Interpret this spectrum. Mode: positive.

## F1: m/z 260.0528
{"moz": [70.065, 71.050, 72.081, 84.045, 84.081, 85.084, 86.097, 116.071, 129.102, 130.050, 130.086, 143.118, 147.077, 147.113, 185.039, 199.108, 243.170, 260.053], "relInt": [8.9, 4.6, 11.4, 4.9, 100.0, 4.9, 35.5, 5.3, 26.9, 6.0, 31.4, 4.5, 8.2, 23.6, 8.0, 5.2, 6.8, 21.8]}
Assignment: Ion C8H15KNO6+, likely [M+K]+ of C8H15NO6; structure open. Likely class: Organooxygen compounds. This ion alone may not settle the call. Retention 17 s.
Annotated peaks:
70.065 C4H8N+ (loss of C4H7KO6)
71.050 C4H7O+ (loss of C4H8KNO5)
72.081 C4H10N+ (loss of C4H5KO6)
84.045 C4H6NO+ (loss of C4H9KO5)
84.081 C5H10N+ (loss of C3H5KO6)
86.097 C5H12N+ (loss of C3H3KO6)
116.071 C5H10NO2+ (loss of C3H5KO4)
130.050 C5H8NO3+ (loss of C3H7KO3)
130.086 C6H12NO2+ (loss of C2H3KO4)
260.053 C8H15KNO6+ precursor

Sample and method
Sample origin: Mus musculus
Acquired on: QExactive
Study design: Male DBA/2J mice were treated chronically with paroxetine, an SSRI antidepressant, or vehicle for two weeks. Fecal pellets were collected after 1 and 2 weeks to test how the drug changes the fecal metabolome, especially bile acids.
Run details: time: 2 weeks; strain: DBA/2J; material: feces
Title: Mouse Paroxetine administration
Repository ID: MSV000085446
